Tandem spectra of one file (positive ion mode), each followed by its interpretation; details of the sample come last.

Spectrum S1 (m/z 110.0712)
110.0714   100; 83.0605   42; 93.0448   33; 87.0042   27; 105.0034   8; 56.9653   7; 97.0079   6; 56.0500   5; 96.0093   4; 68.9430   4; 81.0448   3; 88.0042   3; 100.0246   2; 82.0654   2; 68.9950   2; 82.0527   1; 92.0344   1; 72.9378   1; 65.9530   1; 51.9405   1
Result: Composition C5H8N3+; not identified further. Possibly formed in the source. It comes off at 20 s.

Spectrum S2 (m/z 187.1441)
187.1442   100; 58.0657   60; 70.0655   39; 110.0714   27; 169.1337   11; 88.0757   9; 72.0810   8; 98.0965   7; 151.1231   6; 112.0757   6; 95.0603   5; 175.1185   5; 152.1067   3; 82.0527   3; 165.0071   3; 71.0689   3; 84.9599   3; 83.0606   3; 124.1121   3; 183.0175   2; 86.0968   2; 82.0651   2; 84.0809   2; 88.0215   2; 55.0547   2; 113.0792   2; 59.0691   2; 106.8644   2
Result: Assigned ions: 169.1337 C9H17N2O+, 88.0757 C4H10NO+, 70.0655 C4H8N+, 58.0657 C3H8N+. Composition C9H19N2O2+; not identified further. It comes off at 21 s.

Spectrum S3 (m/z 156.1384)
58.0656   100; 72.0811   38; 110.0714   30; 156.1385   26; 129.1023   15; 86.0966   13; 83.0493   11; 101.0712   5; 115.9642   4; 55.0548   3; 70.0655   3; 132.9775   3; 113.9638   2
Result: Assigned ions: 86.0966 C5H12N+, 83.0493 C5H7O+, 72.0811 C4H10N+, 58.0656 C3H8N+. Composition C9H18NO+; not identified further. Possibly formed in the source. It comes off at 23 s.

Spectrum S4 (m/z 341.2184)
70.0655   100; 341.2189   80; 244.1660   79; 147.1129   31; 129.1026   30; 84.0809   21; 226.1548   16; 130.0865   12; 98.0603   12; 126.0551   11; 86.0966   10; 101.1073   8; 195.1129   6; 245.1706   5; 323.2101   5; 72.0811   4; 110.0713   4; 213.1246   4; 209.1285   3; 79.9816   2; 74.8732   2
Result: Diagnostic: 70.0655 pyrrolinium (proline/pyrrolidine immonium). Putatively prolylprolyllysine (C16H28N4O4, [M+H]+): NCCCCC(NC(=O)C1CCCN1C(=O)C1CCCN1)C(=O)O. Belongs to Organic Polymers > Polypeptides. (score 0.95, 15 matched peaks). It comes off at 24 s.

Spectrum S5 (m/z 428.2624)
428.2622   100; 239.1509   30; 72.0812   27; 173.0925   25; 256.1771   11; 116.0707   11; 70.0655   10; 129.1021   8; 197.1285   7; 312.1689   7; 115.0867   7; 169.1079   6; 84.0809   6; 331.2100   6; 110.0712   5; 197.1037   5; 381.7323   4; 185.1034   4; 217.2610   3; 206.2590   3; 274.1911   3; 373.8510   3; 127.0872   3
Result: Likely formula C18H33N7O5 ([M+H]+, ion C18H34N7O5+). Class: Polypeptides. It comes off at 31 s.
Possible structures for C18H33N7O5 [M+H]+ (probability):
  0.17 CC(C)C(N)C(=O)NC(CCCNC(=N)N)C(=O)NCC(=O)N1CCCC1C(=O)O (in silico)
  0.83 none of these

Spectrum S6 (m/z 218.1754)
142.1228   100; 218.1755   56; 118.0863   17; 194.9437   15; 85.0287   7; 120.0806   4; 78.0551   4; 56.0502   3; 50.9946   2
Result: Composition C11H24NO3+; not identified further. It comes off at 33 s.

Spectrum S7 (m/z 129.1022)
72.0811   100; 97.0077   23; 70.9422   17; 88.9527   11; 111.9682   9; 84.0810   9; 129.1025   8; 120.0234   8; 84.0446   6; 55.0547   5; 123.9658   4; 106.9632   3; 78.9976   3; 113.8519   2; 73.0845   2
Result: Composition C6H13N2O+; not identified further. It comes off at 55 s.

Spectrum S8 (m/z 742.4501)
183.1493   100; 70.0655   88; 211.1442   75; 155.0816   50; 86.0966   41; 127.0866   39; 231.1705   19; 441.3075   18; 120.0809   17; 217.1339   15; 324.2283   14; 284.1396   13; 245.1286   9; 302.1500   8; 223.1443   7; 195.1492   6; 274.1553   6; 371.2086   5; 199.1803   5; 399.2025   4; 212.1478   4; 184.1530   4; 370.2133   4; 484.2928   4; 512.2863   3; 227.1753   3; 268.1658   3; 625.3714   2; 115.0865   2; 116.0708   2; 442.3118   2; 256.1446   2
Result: Fragments: 183.1493 C10H19N2O+, 70.0655 C4H8N+. Likely formula C38H59N7O8 ([M+H]+, ion C38H60N7O8+). Class: Polypeptides. It comes off at 127 s.
Possible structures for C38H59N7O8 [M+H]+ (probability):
  0.48 CCC(C)C(NC(=O)C(NC(=O)C1CCCN1C(=O)C(Cc1ccccc1)NC(=O)C1CCCN1C(=O)CN)C(C)CC)C(=O)NC(C(=O)O)C(C)C
  0.12 CCC(C)C(NC(=O)C1CCCN1C(=O)C(Cc1ccccc1)NC(=O)C1CCCN1C(=O)CN)C(=O)NC(CC(C)C)C(=O)NC(C(=O)O)C(C)C
  0.40 none of these

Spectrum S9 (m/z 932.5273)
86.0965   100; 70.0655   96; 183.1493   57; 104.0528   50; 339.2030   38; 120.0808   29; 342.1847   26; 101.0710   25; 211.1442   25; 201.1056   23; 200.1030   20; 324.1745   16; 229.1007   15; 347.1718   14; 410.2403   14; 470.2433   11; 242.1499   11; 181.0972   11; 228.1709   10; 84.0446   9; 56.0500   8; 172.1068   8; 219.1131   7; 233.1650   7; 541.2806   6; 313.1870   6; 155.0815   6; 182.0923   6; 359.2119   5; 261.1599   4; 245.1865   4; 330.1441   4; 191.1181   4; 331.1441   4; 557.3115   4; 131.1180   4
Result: Fragments: 183.1493 C10H19N2O+, 86.0965 C5H12N+, 70.0655 C4H8N+. Likely formula C45H73N9O10S ([M+H]+, ion C45H74N9O10S+). Class: Polypeptides. It comes off at 129 s.

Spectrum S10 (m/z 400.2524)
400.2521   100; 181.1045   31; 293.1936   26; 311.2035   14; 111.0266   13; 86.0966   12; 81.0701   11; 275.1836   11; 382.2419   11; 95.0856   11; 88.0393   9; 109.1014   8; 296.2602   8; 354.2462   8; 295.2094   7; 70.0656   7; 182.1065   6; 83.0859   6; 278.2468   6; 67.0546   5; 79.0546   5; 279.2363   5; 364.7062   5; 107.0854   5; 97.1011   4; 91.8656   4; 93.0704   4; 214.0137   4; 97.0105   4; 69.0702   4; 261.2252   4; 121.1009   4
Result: Assigned ions: 311.2035 C18H31O2S+, 293.1936 C18H29OS+, 181.1045 C11H17S+, 111.0266 C6H7S+, 86.0966 C5H12N+, 81.0701 C6H9+. Best ion formula, uncertain: C21H38NO4S+. It comes off at 134 s.

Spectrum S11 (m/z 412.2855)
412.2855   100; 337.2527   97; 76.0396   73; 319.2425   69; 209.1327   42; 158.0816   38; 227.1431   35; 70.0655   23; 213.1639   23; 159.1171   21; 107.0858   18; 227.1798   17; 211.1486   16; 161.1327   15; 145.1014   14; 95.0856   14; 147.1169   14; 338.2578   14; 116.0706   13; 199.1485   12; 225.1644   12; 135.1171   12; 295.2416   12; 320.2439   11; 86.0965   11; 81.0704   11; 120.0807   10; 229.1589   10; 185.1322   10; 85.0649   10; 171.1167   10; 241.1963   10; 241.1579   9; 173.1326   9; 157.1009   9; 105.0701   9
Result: Main product ions: 337.2527 C24H33O+, 319.2425 C24H31+, 227.1431 C16H19O+, 209.1327 C16H17+, 158.0816 C7H12NO3+, 76.0396 C2H6NO2+. Composition C26H38NO3+; not identified further. Class: Steroids and steroid derivatives. It comes off at 134 s.

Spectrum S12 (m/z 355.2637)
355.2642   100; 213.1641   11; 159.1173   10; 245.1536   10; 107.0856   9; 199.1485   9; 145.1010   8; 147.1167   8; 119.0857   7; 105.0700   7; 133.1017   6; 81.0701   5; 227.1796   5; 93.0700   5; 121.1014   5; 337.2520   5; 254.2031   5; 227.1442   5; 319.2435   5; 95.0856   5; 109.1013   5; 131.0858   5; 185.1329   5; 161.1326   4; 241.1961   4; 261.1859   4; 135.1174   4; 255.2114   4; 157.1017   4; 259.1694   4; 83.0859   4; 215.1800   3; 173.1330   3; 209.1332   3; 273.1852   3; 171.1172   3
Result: Peaks explained: 213.1641 C16H21+, 159.1173 C12H15+. Composition C24H35O2+; not identified further. Class: Steroids and steroid derivatives. It comes off at 138 s.

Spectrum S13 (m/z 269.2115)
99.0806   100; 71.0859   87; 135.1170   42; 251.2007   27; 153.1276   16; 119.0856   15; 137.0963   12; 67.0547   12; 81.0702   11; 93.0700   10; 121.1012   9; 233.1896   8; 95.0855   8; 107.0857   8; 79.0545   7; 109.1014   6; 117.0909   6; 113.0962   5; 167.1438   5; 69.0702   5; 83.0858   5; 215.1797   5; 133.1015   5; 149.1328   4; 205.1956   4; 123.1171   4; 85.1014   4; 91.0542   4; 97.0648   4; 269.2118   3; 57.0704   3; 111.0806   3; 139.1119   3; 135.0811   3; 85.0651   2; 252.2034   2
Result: Assigned ions: 251.2007 C16H27O2+, 153.1276 C10H17O+, 135.1170 C10H15+, 119.0856 C9H11+, 99.0806 C6H11O+, 71.0859 C5H11+. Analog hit: FA 18:2;O | [M+H]+ | delta -28.0313 | -C2H4. Likely C16H28O3, observed as [M+H]+. Suggests C2H4 fewer (chain two carbons shorter). The formula is firmer than the structure. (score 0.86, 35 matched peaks). It comes off at 140 s.

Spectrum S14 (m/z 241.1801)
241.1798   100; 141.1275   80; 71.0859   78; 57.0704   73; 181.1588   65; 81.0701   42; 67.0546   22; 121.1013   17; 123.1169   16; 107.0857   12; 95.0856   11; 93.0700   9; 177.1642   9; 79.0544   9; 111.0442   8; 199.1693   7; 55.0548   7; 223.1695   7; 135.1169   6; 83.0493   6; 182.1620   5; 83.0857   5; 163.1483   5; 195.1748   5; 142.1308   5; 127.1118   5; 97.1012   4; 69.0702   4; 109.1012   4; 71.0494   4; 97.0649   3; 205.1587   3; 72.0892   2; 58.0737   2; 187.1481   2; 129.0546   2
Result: Composition C14H25O3+; not identified further. It comes off at 142 s.

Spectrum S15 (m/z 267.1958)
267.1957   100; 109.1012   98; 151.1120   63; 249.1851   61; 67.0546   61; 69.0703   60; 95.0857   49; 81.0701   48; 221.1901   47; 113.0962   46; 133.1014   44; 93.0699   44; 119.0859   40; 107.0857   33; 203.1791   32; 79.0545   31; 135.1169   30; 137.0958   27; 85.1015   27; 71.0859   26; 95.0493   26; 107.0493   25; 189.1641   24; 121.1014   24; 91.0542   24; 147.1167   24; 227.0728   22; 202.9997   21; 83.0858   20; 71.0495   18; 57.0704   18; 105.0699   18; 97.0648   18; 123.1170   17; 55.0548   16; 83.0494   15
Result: Main product ions: 249.1851 C16H25O2+, 151.1120 C10H15O+, 109.1012 C8H13+, 67.0546 C5H7+. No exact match. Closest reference: FA 18:3;O ([M+H]+ 295.2268), shifted by -28.0313 (-C2H4). So [M+H]+ of C16H26O3. Reads as C2H4 fewer (chain two carbons shorter). Treat the relationship as a lead only. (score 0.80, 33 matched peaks). It comes off at 144 s.

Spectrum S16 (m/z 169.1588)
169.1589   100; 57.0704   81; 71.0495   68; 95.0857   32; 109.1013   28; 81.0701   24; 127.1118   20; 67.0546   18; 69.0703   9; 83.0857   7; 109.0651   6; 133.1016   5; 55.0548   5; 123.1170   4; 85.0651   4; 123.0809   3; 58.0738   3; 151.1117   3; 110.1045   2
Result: Fragment formulas: 127.1118 C8H15O+, 109.1013 C8H13+, 95.0857 C7H11+, 81.0701 C6H9+, 71.0495 C4H7O+, 57.0704 C4H9+. Composition C11H21O+; not identified further. It comes off at 144 s.

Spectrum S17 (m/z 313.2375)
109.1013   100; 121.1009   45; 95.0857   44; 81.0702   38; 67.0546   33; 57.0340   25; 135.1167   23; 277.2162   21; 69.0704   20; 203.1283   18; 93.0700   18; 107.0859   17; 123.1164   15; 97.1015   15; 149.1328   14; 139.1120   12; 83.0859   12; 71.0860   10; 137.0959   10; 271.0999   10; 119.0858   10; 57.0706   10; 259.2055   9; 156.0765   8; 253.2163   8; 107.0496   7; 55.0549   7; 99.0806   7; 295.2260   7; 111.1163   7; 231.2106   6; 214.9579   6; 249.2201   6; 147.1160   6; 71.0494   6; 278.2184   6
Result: Fragments: 121.1009 C9H13+, 109.1013 C8H13+. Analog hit: FA 18:2;O | [M+H]+ | delta +15.9949 | +O. Formula C18H32O4, [M+H]+. Treat the relationship as a lead only. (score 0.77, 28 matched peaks). It comes off at 144 s.

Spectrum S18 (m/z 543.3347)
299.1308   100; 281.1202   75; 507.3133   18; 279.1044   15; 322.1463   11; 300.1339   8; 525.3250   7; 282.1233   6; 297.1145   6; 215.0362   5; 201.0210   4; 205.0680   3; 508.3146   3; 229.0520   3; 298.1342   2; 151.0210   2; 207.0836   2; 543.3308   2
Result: No annotation. It comes off at 148 s.

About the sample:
Species named by the depositors: Bacteria
MS platform: Q Exactive
Treatment: iron added
Strain: JB232
Data set: Cheese culture extracts 20190516
